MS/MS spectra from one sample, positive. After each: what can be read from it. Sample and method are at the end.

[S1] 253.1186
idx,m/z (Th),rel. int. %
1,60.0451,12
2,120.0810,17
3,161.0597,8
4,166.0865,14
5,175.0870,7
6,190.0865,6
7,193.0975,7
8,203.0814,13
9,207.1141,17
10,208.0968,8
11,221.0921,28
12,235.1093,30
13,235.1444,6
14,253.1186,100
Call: C12H17N2O4+; most likely C12H16N2O4 as [M+H]+. No structure assigned. Confidence 0.91. Observed at 1.4 min.
Peak formulas, by exact mass: 60.0451: C2H6NO+ loss of C10H11NO3 | 120.0810: C8H10N+ loss of C4H7NO4 | 161.0597: C10H9O2+ loss of C2H8N2O2 | 166.0865: C9H12NO2+ loss of C3H5NO2 | 175.0870: C10H11N2O+ loss of C2H6O3 | 190.0865: C11H12NO2+ loss of CH5NO2 | 193.0975: C10H13N2O2+ loss of C2H4O2 | 203.0814: C11H11N2O2+ loss of CH6O2 | 207.1141: C11H15N2O2+ loss of CH2O2 | 208.0968: C11H14NO3+ loss of CH3NO | 221.0921: C11H13N2O3+ loss of CH4O | 235.1093: C12H15N2O3+ loss of H2O | 253.1186: C12H17N2O4+ precursor

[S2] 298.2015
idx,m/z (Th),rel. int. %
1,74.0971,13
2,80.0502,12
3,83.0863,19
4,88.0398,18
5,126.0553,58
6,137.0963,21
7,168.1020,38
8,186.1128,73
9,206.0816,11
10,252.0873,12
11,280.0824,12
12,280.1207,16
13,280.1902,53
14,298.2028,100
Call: Composition C16H28NO4+; not identified further. Confidence 1.00. Observed at 1.4 min.
Peak formulas, by exact mass: 74.0971: C4H12N+ | 80.0502: C5H6N+ | 83.0863: C6H11+ | 88.0398: C3H6NO2+ | 126.0553: C6H8NO2+ loss of C10H20O2 | 137.0963: C9H13O+ loss of C7H15NO3 | 168.1020: C9H14NO2+ loss of C7H14O2 | 186.1128: C9H16NO3+ loss of C7H12O | 298.2028: C16H28NO4+ precursor

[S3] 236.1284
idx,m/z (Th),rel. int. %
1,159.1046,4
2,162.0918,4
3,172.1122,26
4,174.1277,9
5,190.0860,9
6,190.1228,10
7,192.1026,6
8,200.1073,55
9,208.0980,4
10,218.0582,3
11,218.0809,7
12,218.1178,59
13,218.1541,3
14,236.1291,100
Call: C13H18NO3+; most likely C13H17NO3 as [M+H]+. No structure assigned. Confidence 0.92. Observed at 1.4 min.
Peak formulas, by exact mass: 162.0918: C10H12NO+ loss of C3H6O2 | 172.1122: C12H14N+ loss of CH2O2 + H2O | 174.1277: C12H16N+ loss of CH2O3 | 190.0860: C11H12NO2+ loss of C2H6O | 190.1228: C12H16NO+ loss of CH2O2 | 192.1026: C11H14NO2+ loss of C2H4O | 200.1073: C13H14NO+ loss of 2 H2O | 208.0980: C11H14NO3+ loss of C2H4 | 218.1178: C13H16NO2+ loss of H2O | 236.1291: C13H18NO3+ precursor
Structure candidates for C13H17NO3 [M+H]+, most likely first: Virosine B, O=C1C=C2CC3C(O)CC2(O1)C1CCCCN31, p=0.08 | O=C1C=C2CC(O)C3CC2(O1)C1CCCCN31, p=0.04 | not listed, p=0.88

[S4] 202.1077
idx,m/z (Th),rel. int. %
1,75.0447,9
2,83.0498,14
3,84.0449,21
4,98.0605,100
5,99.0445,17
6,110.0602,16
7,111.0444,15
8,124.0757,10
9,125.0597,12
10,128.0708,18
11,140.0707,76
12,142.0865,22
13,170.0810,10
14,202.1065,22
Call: Composition C9H16NO4+; not identified further. Confidence 1.00. Observed at 1.4 min.
Peak formulas, by exact mass: 75.0447: C3H7O2+ loss of C6H9NO2 | 83.0498: C5H7O+ loss of C4H9NO3 | 84.0449: C4H6NO+ loss of C5H10O3 | 98.0605: C5H8NO+ loss of C4H8O3 | 99.0445: C5H7O2+ loss of C4H9NO2 | 110.0602: C6H8NO+ loss of C3H8O3 | 111.0444: C6H7O2+ loss of C3H9NO2 | 124.0757: C7H10NO+ loss of C2H6O3 | 125.0597: C7H9O2+ loss of C2H7NO2 | 128.0708: C6H10NO2+ loss of C3H6O2 | 140.0707: C7H10NO2+ loss of C2H6O2 | 142.0865: C7H12NO2+ loss of C2H4O2 | 170.0810: C8H12NO3+ loss of CH4O | 202.1065: C9H16NO4+ precursor

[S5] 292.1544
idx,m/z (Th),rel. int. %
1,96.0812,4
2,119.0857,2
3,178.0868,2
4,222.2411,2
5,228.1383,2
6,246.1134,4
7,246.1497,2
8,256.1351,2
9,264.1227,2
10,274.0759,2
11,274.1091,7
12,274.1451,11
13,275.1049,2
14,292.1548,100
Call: Composition C16H22NO4+; not identified further. Confidence 0.98. Observed at 1.5 min.
Peak formulas, by exact mass: 96.0812: C6H10N+ loss of C10H12O4 | 119.0857: C9H11+ loss of C7H11NO4 | 178.0868: C10H12NO2+ loss of C6H10O2 | 228.1383: C15H18NO+ loss of CH2O2 + H2O | 246.1134: C14H16NO3+ loss of C2H6O | 246.1497: C15H20NO2+ loss of CH2O2 | 256.1351: C16H18NO2+ loss of 2 H2O | 274.1451: C16H20NO3+ loss of H2O | 292.1548: C16H22NO4+ precursor

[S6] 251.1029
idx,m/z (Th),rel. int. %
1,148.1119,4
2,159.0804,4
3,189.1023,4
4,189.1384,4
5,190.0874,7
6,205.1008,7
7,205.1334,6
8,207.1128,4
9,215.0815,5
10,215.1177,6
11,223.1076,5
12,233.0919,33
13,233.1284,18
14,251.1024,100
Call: Composition C12H15N2O4+; not identified further. Confidence 0.98. Observed at 1.5 min.
Peak formulas, by exact mass: 148.1119: C10H14N+ loss of C2HNO4 | 159.0804: C11H11O+ loss of CH4N2O3 | 189.1023: C11H13N2O+ loss of CH2O3 | 190.0874: C11H12NO2+ loss of CH3NO2 | 207.1128: C11H15N2O2+ loss of CO2 | 215.0815: C12H11N2O2+ loss of 2 H2O | 223.1076: C11H15N2O3+ loss of CO | 233.0919: C12H13N2O3+ loss of H2O | 251.1024: C12H15N2O4+ precursor

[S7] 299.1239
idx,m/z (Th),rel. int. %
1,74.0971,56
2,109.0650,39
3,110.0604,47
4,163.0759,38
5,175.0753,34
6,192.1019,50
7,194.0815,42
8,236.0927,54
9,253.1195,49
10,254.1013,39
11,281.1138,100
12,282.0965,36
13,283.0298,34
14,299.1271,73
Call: Composition C13H19N2O6+; not identified further. Confidence 0.94. Observed at 1.5 min.
Peak formulas, by exact mass: 74.0971: C4H12N+ | 109.0650: C7H9O+ loss of C6H10N2O5 | 110.0604: C6H8NO+ loss of C7H11NO5 | 163.0759: C10H11O2+ loss of C3H8N2O4 | 175.0753: C11H11O2+ loss of C2H8N2O4 | 192.1019: C11H14NO2+ loss of C2H5NO4 | 194.0815: C10H12NO3+ loss of C3H7NO3 | 236.0927: C12H14NO4+ loss of CH5NO2 | 253.1195: C12H17N2O4+ loss of CH2O2 | 281.1138: C13H17N2O5+ loss of H2O | 299.1271: C13H19N2O6+ precursor

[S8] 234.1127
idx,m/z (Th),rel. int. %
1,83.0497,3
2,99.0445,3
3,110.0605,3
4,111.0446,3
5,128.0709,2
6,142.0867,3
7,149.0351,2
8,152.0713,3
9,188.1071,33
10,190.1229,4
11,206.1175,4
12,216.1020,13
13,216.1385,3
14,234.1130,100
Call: Composition C13H16NO3+; not identified further. Confidence 1.00. Observed at 1.5 min.
Peak formulas, by exact mass: 83.0497: C5H7O+ loss of C8H9NO2 | 99.0445: C5H7O2+ loss of C8H9NO | 110.0605: C6H8NO+ loss of C7H8O2 | 111.0446: C6H7O2+ loss of C7H9NO | 128.0709: C6H10NO2+ loss of C7H6O | 142.0867: C7H12NO2+ loss of C6H4O | 152.0713: C8H10NO2+ loss of C5H6O | 188.1071: C12H14NO+ loss of CH2O2 | 190.1229: C12H16NO+ loss of CO2 | 206.1175: C12H16NO2+ loss of CO | 216.1020: C13H14NO2+ loss of H2O | 234.1130: C13H16NO3+ precursor

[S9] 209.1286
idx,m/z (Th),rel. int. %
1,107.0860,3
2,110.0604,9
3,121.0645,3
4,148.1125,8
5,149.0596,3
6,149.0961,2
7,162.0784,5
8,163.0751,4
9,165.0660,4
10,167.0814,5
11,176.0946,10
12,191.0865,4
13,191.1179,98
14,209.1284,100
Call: Composition C11H17N2O2+; not identified further. Confidence 0.99. Observed at 1.5 min.
Peak formulas, by exact mass: 110.0604: C6H8NO+ loss of C5H9NO | 148.1125: C10H14N+ loss of CH3NO2 | 163.0751: C10H11O2+ loss of CH6N2 | 165.0660: C8H9N2O2+ loss of C3H8 | 167.0814: C8H11N2O2+ loss of C3H6 | 191.1179: C11H15N2O+ loss of H2O | 209.1284: C11H17N2O2+ precursor

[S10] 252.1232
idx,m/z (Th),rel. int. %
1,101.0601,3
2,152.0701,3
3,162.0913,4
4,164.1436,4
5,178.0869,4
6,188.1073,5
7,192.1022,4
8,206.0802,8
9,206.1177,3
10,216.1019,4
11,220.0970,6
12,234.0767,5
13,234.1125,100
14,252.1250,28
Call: C13H18NO4+; most likely C13H17NO4 as [M+H]+. No structure assigned. Confidence 0.90. Observed at 1.5 min.
Peak formulas, by exact mass: 164.1436: C11H18N+ loss of C2O4 | 178.0869: C10H12NO2+ loss of C3H6O2 | 188.1073: C12H14NO+ loss of CH2O2 + H2O | 192.1022: C11H14NO2+ loss of C2H4O2 | 216.1019: C13H14NO2+ loss of 2 H2O | 220.0970: C12H14NO3+ loss of CH4O | 234.1125: C13H16NO3+ loss of H2O | 252.1250: C13H18NO4+ precursor

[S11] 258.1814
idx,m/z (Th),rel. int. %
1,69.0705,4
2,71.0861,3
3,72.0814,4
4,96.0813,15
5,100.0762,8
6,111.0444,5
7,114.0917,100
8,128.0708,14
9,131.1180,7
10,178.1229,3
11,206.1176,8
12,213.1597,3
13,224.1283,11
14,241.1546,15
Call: C12H24N3O3+; most likely C12H23N3O3 as [M+H]+. No structure assigned. Class: Fatty Acyls. Confidence 0.97. Observed at 1.6 min.
Peak formulas, by exact mass: 96.0813: C6H10N+ loss of C6H14N2O3 | 100.0762: C5H10NO+ loss of C7H14N2O2 | 111.0444: C6H7O2+ loss of C6H17N3O | 114.0917: C6H12NO+ loss of C6H12N2O2 | 128.0708: C6H10NO2+ loss of C6H14N2O | 131.1180: C6H15N2O+ loss of C6H9NO2 | 241.1546: C12H21N2O3+ loss of NH3
Structure candidates for C12H23N3O3 [M+H]+, most likely first: NC(=O)CCCCCNC(=O)CCCCC(N)=O (in silico), p=0.18 | not listed, p=0.82

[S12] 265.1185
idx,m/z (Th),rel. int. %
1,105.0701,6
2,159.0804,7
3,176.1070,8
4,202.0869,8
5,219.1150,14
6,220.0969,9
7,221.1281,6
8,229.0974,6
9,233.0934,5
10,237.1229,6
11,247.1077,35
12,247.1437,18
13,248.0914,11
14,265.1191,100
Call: Composition C13H17N2O4+; not identified further. Confidence 0.99. Observed at 1.6 min.
Peak formulas, by exact mass: 105.0701: C8H9+ loss of C5H8N2O4 | 159.0804: C11H11O+ loss of C2H6N2O3 | 176.1070: C11H14NO+ loss of C2H3NO3 | 202.0869: C12H12NO2+ loss of CH5NO2 | 220.0969: C12H14NO3+ loss of CH3NO | 229.0974: C13H13N2O2+ loss of 2 H2O | 233.0934: C12H13N2O3+ loss of CH4O | 247.1077: C13H15N2O3+ loss of H2O | 265.1191: C13H17N2O4+ precursor

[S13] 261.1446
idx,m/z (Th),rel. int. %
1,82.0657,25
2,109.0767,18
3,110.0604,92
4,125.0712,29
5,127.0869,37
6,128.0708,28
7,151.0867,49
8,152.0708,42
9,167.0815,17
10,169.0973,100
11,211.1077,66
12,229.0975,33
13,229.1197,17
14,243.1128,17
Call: C11H21N2O5+; most likely C11H20N2O5 as [M+H]+. No structure assigned. Class: Organooxygen compounds. Confidence 0.97. Observed at 1.6 min.
Peak formulas, by exact mass: 82.0657: C5H8N+ loss of C6H13NO5 | 109.0767: C6H9N2+ loss of C5H12O5 | 110.0604: C6H8NO+ loss of C5H13NO4 | 125.0712: C6H9N2O+ loss of C5H12O4 | 127.0869: C6H11N2O+ loss of C5H10O4 | 128.0708: C6H10NO2+ loss of C5H11NO3 | 151.0867: C8H11N2O+ loss of C3H10O4 | 152.0708: C8H10NO2+ loss of C3H11NO3 | 167.0815: C8H11N2O2+ loss of C3H10O3 | 169.0973: C8H13N2O2+ loss of C3H8O3 | 211.1077: C10H15N2O3+ loss of CH6O2 | 229.1197: C10H17N2O4+ loss of CH4O

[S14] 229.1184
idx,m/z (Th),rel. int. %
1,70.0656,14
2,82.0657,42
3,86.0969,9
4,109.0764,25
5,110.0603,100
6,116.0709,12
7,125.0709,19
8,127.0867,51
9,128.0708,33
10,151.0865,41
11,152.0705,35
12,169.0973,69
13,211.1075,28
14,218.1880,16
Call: Composition C10H17N2O4+; not identified further. Confidence 1.00. Observed at 1.6 min.
Peak formulas, by exact mass: 70.0656: C4H8N+ loss of C6H9NO4 | 82.0657: C5H8N+ loss of C5H9NO4 | 86.0969: C5H12N+ loss of C5H5NO4 | 109.0764: C6H9N2+ loss of C4H8O4 | 110.0603: C6H8NO+ loss of C4H9NO3 | 116.0709: C5H10NO2+ loss of C5H7NO2 | 125.0709: C6H9N2O+ loss of C4H8O3 | 127.0867: C6H11N2O+ loss of C4H6O3 | 128.0708: C6H10NO2+ loss of C4H7NO2 | 151.0865: C8H11N2O+ loss of C2H6O3 | 152.0705: C8H10NO2+ loss of C2H7NO2 | 169.0973: C8H13N2O2+ loss of C2H4O2 | 211.1075: C10H15N2O3+ loss of H2O
Structure candidates for C10H18N2O5 [M+H-H2O]+, most likely first: CC(=O)NC1C(O)OC(C)C(O)C1NC(C)=O, p=0.05 | 2,4-diacetamido-2,4,6-trideoxy-altrose, CC(=O)NC1C(C)OC(O)C(NC(C)=O)C1O, p=0.05 | not listed, p=0.90

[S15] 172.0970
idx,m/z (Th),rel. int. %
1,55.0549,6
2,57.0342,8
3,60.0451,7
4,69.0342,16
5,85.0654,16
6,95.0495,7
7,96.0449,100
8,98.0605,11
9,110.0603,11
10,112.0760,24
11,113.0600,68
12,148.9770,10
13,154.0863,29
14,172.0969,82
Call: Composition C8H14NO3+; not identified further. Confidence 0.99. Observed at 1.6 min.
Peak formulas, by exact mass: 55.0549: C4H7+ loss of C4H7NO3 | 57.0342: C3H5O+ loss of C5H9NO2 | 60.0451: C2H6NO+ loss of C6H8O2 | 69.0342: C4H5O+ loss of C4H9NO2 | 85.0654: C5H9O+ loss of C3H5NO2 | 95.0495: C6H7O+ loss of C2H7NO2 | 96.0449: C5H6NO+ loss of C3H8O2 | 98.0605: C5H8NO+ loss of C3H6O2 | 110.0603: C6H8NO+ loss of C2H6O2 | 112.0760: C6H10NO+ loss of C2H4O2 | 113.0600: C6H9O2+ loss of C2H5NO | 154.0863: C8H12NO2+ loss of H2O | 172.0969: C8H14NO3+ precursor

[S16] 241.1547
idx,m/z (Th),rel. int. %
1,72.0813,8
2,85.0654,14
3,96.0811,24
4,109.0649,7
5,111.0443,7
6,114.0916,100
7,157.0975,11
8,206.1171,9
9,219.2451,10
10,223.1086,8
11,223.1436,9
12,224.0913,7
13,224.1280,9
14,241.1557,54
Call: Composition C12H21N2O3+; not identified further. Confidence 1.00. Observed at 1.6 min.
Peak formulas, by exact mass: 72.0813: C4H10N+ loss of C8H11NO3 | 85.0654: C5H9O+ loss of C7H12N2O2 | 96.0811: C6H10N+ loss of C6H11NO3 | 109.0649: C7H9O+ loss of C5H12N2O2 | 111.0443: C6H7O2+ loss of C6H14N2O | 114.0916: C6H12NO+ loss of C6H9NO2 | 157.0975: C7H13N2O2+ loss of C5H8O | 224.1280: C12H18NO3+ loss of NH3 | 241.1557: C12H21N2O3+ precursor

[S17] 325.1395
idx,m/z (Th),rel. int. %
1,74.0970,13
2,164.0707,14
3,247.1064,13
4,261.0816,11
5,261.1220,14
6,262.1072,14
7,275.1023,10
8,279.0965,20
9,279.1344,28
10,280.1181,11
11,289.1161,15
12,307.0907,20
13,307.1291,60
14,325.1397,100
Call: Composition C15H21N2O6+; not identified further. Confidence 0.97. Observed at 1.6 min.
Peak formulas, by exact mass: 74.0970: C4H12N+ | 164.0707: C9H10NO2+ loss of C6H11NO4 | 279.1344: C14H19N2O4+ loss of CH2O2 | 280.1181: C14H18NO5+ loss of CH3NO | 307.1291: C15H19N2O5+ loss of H2O | 325.1397: C15H21N2O6+ precursor

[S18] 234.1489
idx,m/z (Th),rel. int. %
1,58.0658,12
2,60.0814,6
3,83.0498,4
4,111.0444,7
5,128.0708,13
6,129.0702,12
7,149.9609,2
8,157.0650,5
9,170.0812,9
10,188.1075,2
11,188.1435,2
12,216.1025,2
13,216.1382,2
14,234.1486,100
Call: Composition C14H20NO2+; not identified further. Confidence 0.93. Observed at 1.7 min.
Peak formulas, by exact mass: 58.0658: C3H8N+ loss of C11H12O2 | 60.0814: C3H10N+ loss of C11H10O2 | 83.0498: C5H7O+ loss of C9H13NO | 111.0444: C6H7O2+ loss of C8H13N | 128.0708: C6H10NO2+ loss of C8H10 | 129.0702: C10H9+ loss of C4H11NO2 | 157.0650: C11H9O+ loss of C3H11NO | 188.1075: C12H14NO+ loss of C2H6O | 188.1435: C13H18N+ loss of CH2O2 | 216.1382: C14H18NO+ loss of H2O | 234.1486: C14H20NO2+ precursor

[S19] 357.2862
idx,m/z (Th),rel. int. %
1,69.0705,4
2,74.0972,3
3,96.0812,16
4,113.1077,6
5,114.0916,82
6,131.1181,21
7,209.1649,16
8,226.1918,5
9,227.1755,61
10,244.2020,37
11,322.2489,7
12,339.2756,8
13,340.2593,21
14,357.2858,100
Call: C18H37N4O3+; most likely C18H36N4O3 as [M+H]+. No structure assigned. Confidence 0.99. Observed at 1.7 min.
Peak formulas, by exact mass: 69.0705: C5H9+ | 96.0812: C6H10N+ | 113.1077: C6H13N2+ | 114.0916: C6H12NO+ | 131.1181: C6H15N2O+ | 209.1649: C12H21N2O+ loss of C6H16N2O2 | 226.1918: C12H24N3O+ loss of C6H13NO2 | 227.1755: C12H23N2O2+ loss of C6H14N2O | 244.2020: C12H26N3O2+ loss of C6H11NO | 357.2858: C18H37N4O3+ precursor
Structure candidates for C18H36N4O3 [M+H]+, most likely first: NCCCCCC(=O)NCCCCCC(=O)NCCCCCC(N)=O (in silico), p=0.21 | not listed, p=0.79

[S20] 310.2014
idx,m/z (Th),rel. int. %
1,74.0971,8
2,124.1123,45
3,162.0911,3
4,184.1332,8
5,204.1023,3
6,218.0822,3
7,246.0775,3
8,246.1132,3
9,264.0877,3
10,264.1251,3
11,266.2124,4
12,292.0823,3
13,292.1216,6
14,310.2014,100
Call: Composition C17H28NO4+; not identified further. Confidence 0.98. Observed at 1.7 min.
Peak formulas, by exact mass: 74.0971: C4H12N+ | 124.1123: C8H14N+ loss of C9H14O4 | 162.0911: C10H12NO+ loss of C7H16O3 | 184.1332: C10H18NO2+ loss of C7H10O2 | 266.2124: C16H28NO2+ loss of CO2 | 310.2014: C17H28NO4+ precursor

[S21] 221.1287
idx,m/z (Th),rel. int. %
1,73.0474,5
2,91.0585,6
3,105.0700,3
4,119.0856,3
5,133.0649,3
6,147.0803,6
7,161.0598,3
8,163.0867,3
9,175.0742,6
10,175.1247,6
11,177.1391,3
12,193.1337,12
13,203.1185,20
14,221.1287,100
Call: Composition C12H17N2O2+; not identified further. Confidence 0.98. Observed at 1.7 min.
Peak formulas, by exact mass: 105.0700: C8H9+ loss of C4H8N2O2 | 119.0856: C9H11+ loss of C3H6N2O2 | 133.0649: C9H9O+ loss of C3H8N2O | 147.0803: C10H11O+ loss of C2H6N2O | 161.0598: C10H9O2+ loss of C2H8N2 | 163.0867: C9H11N2O+ loss of C3H6O | 177.1391: C11H17N2+ loss of CO2 | 193.1337: C11H17N2O+ loss of CO | 203.1185: C12H15N2O+ loss of H2O | 221.1287: C12H17N2O2+ precursor

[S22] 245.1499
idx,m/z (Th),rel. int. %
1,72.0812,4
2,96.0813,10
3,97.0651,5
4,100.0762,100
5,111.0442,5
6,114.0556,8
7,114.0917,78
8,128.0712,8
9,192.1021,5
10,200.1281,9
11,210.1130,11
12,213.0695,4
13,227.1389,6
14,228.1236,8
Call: Composition C11H21N2O4+; not identified further. Confidence 0.94. Observed at 1.7 min.
Peak formulas, by exact mass: 72.0812: C4H10N+ loss of C7H11NO4 | 96.0813: C6H10N+ loss of C5H11NO4 | 97.0651: C6H9O+ loss of C5H12N2O3 | 100.0762: C5H10NO+ loss of C6H11NO3 | 111.0442: C6H7O2+ loss of C5H14N2O2 | 114.0556: C5H8NO2+ loss of C6H13NO2 | 114.0917: C6H12NO+ loss of C5H9NO3 | 128.0712: C6H10NO2+ loss of C5H11NO2 | 192.1021: C11H14NO2+ loss of 2 H2O + NH3 | 200.1281: C10H18NO3+ loss of CH3NO | 210.1130: C11H16NO3+ loss of H2O + NH3 | 227.1389: C11H19N2O3+ loss of H2O | 228.1236: C11H18NO4+ loss of NH3

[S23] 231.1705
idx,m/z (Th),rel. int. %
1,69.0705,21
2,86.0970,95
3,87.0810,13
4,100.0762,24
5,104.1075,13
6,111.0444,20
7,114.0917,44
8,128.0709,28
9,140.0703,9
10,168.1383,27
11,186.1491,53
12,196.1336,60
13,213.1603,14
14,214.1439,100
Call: C11H23N2O3+; most likely C11H22N2O3 as [M+H]+. No structure assigned. Class: Fatty Acyls. Confidence 0.71. Observed at 1.7 min.
Peak formulas, by exact mass: 69.0705: C5H9+ loss of C6H14N2O3 | 86.0970: C5H12N+ loss of C6H11NO3 | 87.0810: C5H11O+ loss of C6H12N2O2 | 100.0762: C5H10NO+ loss of C6H13NO2 | 104.1075: C5H14NO+ loss of C6H9NO2 | 111.0444: C6H7O2+ loss of C5H16N2O | 114.0917: C6H12NO+ loss of C5H11NO2 | 128.0709: C6H10NO2+ loss of C5H13NO | 168.1383: C10H18NO+ loss of CH5NO2 | 186.1491: C10H20NO2+ loss of CH3NO | 196.1336: C11H18NO2+ loss of H2O + NH3 | 213.1603: C11H21N2O2+ loss of H2O | 214.1439: C11H20NO3+ loss of NH3
Structure candidates for C11H22N2O3 [M+H]+, most likely first: NC(=O)CCCCC(=O)NCCCCCO (in silico), p=0.14 | not listed, p=0.86

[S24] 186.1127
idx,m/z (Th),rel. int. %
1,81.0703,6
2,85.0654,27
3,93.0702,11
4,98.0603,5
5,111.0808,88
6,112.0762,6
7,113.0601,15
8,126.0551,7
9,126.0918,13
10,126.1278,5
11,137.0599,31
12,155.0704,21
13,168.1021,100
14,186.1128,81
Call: Composition C9H16NO3+; not identified further. Confidence 1.00. Observed at 1.8 min.
Peak formulas, by exact mass: 81.0703: C6H9+ loss of C3H7NO3 | 85.0654: C5H9O+ loss of C4H7NO2 | 93.0702: C7H9+ loss of C2H7NO3 | 98.0603: C5H8NO+ loss of C4H8O2 | 111.0808: C7H11O+ loss of C2H5NO2 | 112.0762: C6H10NO+ loss of C3H6O2 | 113.0601: C6H9O2+ loss of C3H7NO | 126.0551: C6H8NO2+ loss of C3H8O | 126.0918: C7H12NO+ loss of C2H4O2 | 137.0599: C8H9O2+ loss of CH7NO | 155.0704: C8H11O3+ loss of CH5N | 168.1021: C9H14NO2+ loss of H2O | 186.1128: C9H16NO3+ precursor

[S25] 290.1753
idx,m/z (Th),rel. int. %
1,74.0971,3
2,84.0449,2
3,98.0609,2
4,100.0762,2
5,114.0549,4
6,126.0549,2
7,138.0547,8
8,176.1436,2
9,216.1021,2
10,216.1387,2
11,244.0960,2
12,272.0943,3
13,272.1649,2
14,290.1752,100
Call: Composition C17H24NO3+; not identified further. Confidence 0.93. Observed at 1.9 min.
Peak formulas, by exact mass: 74.0971: C4H12N+ | 84.0449: C4H6NO+ | 98.0609: C5H8NO+ loss of C12H16O2 | 100.0762: C5H10NO+ loss of C12H14O2 | 114.0549: C5H8NO2+ loss of C12H16O | 126.0549: C6H8NO2+ loss of C11H16O | 138.0547: C7H8NO2+ loss of C10H16O | 176.1436: C12H18N+ loss of C5H6O3 | 216.1021: C13H14NO2+ loss of C4H10O | 216.1387: C14H18NO+ loss of C3H6O2 | 272.1649: C17H22NO2+ loss of H2O | 290.1752: C17H24NO3+ precursor

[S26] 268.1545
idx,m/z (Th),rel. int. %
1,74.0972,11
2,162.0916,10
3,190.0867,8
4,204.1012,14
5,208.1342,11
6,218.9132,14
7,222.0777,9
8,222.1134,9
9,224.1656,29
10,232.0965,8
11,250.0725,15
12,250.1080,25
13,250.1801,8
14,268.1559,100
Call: Composition C14H22NO4+; not identified further. Confidence 0.99. Observed at 1.9 min.
Peak formulas, by exact mass: 74.0972: C4H12N+ loss of C10H10O4 | 162.0916: C10H12NO+ loss of C4H10O3 | 190.0867: C11H12NO2+ loss of C3H10O2 | 208.1342: C12H18NO2+ loss of C2H4O2 | 222.1134: C12H16NO3+ loss of C2H6O | 224.1656: C13H22NO2+ loss of CO2 | 268.1559: C14H22NO4+ precursor

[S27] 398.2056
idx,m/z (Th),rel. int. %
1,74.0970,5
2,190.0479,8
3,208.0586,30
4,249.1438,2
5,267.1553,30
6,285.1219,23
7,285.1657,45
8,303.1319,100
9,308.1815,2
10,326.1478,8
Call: Unassigned. Observed at 2.0 min.

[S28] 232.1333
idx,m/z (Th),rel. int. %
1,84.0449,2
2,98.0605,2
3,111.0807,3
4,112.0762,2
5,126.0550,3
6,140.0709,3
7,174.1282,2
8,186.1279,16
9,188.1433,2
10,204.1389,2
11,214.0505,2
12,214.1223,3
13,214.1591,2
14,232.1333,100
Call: Composition C14H18NO2+; not identified further. Confidence 1.00. Observed at 2.0 min.
Peak formulas, by exact mass: 84.0449: C4H6NO+ loss of C10H12O | 98.0605: C5H8NO+ loss of C9H10O | 111.0807: C7H11O+ loss of C7H7NO | 112.0762: C6H10NO+ loss of C8H8O | 126.0550: C6H8NO2+ loss of C8H10 | 140.0709: C7H10NO2+ loss of C7H8 | 174.1282: C12H16N+ loss of C2H2O2 | 186.1279: C13H16N+ loss of CH2O2 | 188.1433: C13H18N+ loss of CO2 | 204.1389: C13H18NO+ loss of CO | 232.1333: C14H18NO2+ precursor

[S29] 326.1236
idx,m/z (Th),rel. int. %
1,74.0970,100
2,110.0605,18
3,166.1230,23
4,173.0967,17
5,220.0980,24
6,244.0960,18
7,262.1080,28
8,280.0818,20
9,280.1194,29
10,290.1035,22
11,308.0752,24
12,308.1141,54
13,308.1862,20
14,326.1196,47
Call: C15H20NO7+; most likely C15H19NO7 as [M+H]+. No structure assigned. Confidence 0.84. Observed at 2.1 min.
Peak formulas, by exact mass: 74.0970: C4H12N+ | 110.0605: C6H8NO+ | 166.1230: C10H16NO+ loss of C5H4O6 | 173.0967: C12H13O+ loss of C3H7NO6 | 220.0980: C12H14NO3+ loss of C3H6O4 | 262.1080: C14H16NO4+ loss of CH2O2 + H2O | 280.0818: C13H14NO6+ loss of C2H6O | 280.1194: C14H18NO5+ loss of CH2O2 | 290.1035: C15H16NO5+ loss of 2 H2O | 308.1141: C15H18NO6+ loss of H2O

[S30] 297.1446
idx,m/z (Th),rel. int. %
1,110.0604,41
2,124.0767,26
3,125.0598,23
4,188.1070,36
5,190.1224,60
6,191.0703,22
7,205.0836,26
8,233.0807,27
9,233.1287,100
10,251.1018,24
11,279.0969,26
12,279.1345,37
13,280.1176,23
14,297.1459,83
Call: Composition C14H21N2O5+; not identified further. Confidence 0.97. Observed at 2.1 min.
Peak formulas, by exact mass: 110.0604: C6H8NO+ loss of C8H13NO4 | 124.0767: C7H10NO+ loss of C7H11NO4 | 125.0598: C7H9O2+ loss of C7H12N2O3 | 188.1070: C12H14NO+ loss of C2H7NO4 | 190.1224: C12H16NO+ loss of C2H5NO4 | 191.0703: C11H11O3+ loss of C3H10N2O2 | 205.0836: C7H13N2O5+ loss of C7H8 | 233.1287: C13H17N2O2+ loss of CH2O2 + H2O | 279.1345: C14H19N2O4+ loss of H2O | 297.1459: C14H21N2O5+ precursor

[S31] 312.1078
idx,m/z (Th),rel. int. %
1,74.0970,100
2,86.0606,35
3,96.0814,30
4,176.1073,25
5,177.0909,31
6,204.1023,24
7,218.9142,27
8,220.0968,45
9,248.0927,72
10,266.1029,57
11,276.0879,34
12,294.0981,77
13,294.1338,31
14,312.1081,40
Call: Composition C14H18NO7+; not identified further. Confidence 1.00. Observed at 2.1 min.
Peak formulas, by exact mass: 74.0970: C4H12N+ | 86.0606: C4H8NO+ | 96.0814: C6H10N+ | 176.1073: C11H14NO+ loss of C3H4O6 | 177.0909: C11H13O2+ loss of C3H5NO5 | 204.1023: C12H14NO2+ loss of C2H4O5 | 220.0968: C12H14NO3+ loss of C2H4O4 | 248.0927: C13H14NO4+ loss of CH2O2 + H2O | 266.1029: C13H16NO5+ loss of CH2O2 | 276.0879: C14H14NO5+ loss of 2 H2O | 294.0981: C14H16NO6+ loss of H2O | 312.1081: C14H18NO7+ precursor

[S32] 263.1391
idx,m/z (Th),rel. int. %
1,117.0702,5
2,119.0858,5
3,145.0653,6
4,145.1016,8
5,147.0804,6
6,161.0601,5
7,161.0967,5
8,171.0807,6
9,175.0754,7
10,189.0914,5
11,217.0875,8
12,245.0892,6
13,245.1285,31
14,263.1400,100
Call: Composition C14H19N2O3+; not identified further. Confidence 0.98. Observed at 2.1 min.
Peak formulas, by exact mass: 117.0702: C9H9+ loss of C5H10N2O3 | 119.0858: C9H11+ loss of C5H8N2O3 | 145.0653: C10H9O+ loss of C4H10N2O2 | 145.1016: C11H13+ loss of C3H6N2O3 | 147.0804: C10H11O+ loss of C4H8N2O2 | 161.0601: C10H9O2+ loss of C4H10N2O | 161.0967: C11H13O+ loss of C3H6N2O2 | 171.0807: C12H11O+ loss of C2H8N2O2 | 175.0754: C11H11O2+ loss of C3H8N2O | 189.0914: C12H13O2+ loss of C2H6N2O | 217.0875: C13H13O3+ loss of CH6N2 | 245.1285: C14H17N2O2+ loss of H2O | 263.1400: C14H19N2O3+ precursor

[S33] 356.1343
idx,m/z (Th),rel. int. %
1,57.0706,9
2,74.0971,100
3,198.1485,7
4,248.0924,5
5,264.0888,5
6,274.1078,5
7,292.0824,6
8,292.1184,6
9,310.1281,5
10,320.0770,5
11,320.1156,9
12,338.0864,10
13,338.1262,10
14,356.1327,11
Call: Composition C16H22NO8+; not identified further. Confidence 0.94. Observed at 2.1 min.
Peak formulas, by exact mass: 57.0706: C4H9+ | 74.0971: C4H12N+ | 248.0924: C13H14NO4+ loss of C3H8O4 | 274.1078: C15H16NO4+ loss of CH6O4 | 292.0824: C14H14NO6+ loss of C2H8O2 | 292.1184: C15H18NO5+ loss of CH2O2 + H2O | 356.1327: C16H22NO8+ precursor

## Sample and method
Source given for the study: environmental samples
Acquired on: Q Exactive HF
Preparation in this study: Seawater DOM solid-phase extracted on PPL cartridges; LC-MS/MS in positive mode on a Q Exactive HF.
Method: LC-MS/MS positive mode, Q Exactive HF
Setting: incubation experiment E1
Extract: PPL solid-phase extraction
Material: seawater dissolved organic matter
Title: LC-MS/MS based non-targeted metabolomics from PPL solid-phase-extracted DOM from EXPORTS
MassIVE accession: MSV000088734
